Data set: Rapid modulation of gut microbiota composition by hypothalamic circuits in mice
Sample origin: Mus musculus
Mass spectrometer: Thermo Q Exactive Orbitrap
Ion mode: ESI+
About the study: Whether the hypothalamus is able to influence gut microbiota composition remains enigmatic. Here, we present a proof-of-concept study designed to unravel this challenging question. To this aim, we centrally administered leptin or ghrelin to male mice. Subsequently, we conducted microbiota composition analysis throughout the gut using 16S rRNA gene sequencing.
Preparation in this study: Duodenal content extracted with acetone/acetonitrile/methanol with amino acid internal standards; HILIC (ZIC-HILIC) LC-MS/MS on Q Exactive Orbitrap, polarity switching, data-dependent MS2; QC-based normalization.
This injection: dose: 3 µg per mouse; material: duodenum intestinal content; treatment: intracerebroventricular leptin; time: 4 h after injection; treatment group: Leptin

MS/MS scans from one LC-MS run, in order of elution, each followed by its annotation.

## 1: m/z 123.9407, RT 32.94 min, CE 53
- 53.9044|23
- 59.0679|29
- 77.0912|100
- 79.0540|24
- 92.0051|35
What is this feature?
Unknown.

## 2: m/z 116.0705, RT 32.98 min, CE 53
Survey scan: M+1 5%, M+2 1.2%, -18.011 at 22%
- 63.9484|2
- 66.0204|2
- 70.0653|47 (C4H8N+ (loss of CH2O2))
- 71.0129|99 (C3H3O2+ (loss of C2H7N))
- 88.0394|100 (C3H6NO2+ (loss of C2H4))
- 116.0706|21 (C5H10NO2+ (precursor))
What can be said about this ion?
C5H10NO2+; most likely C5H9NO2 as [M+H]+. No structure assigned.

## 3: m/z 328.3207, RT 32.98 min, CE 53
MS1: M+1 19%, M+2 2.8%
- 57.0703|17 (C4H9+)
- 70.0655|12 (C4H8N+)
- 72.0809|99 (C4H10N+)
- 90.0918|22 (C4H12NO+)
- 92.0025|13
- 95.0859|7 (C7H11+)
- 195.1263|7
- 283.2638|22 (C18H35O2+ (loss of C2H7N))
- 328.3207|100 (C20H42NO2+ (precursor))
What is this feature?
C20H42NO2+; most likely C20H41NO2 as [M+H]+. No structure assigned. Class: Fatty Acyls.
Ranked candidates for C20H41NO2 [M+H]+: 2-(dimethylamino)ethyl hexadecanoate, CCCCCCCCCCCCCCCC(=O)OCCN(C)C (0.16) | 1-(dimethylamino)ethyl hexadecanoate, CCCCCCCCCCCCCCCC(=O)OC(C)N(C)C (0.09) | other (0.75)

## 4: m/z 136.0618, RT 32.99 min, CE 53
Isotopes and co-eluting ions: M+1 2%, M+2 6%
- 92.0244|11 (C4H2N3+ (loss of CH4N2))
- 94.0398|11 (C4H4N3+ (loss of CH2N2))
- 104.9499|7
- 109.9094|8
- 115.0280|8
- 119.0355|20 (C5H3N4+ (loss of NH3))
- 136.0619|100 (C5H6N5+ (precursor))
What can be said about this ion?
The ion is C5H6N5+.

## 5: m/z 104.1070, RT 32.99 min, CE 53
- 54.0592|3
- 58.0655|100 (C3H8N+ (loss of C2H6O))
- 60.0810|19 (C3H10N+ (loss of C2H4O))
- 62.9219|4
- 104.1071|84 (C5H14NO+ (precursor))
What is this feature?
The ion is C5H14NO+. Class: Organonitrogen compounds.
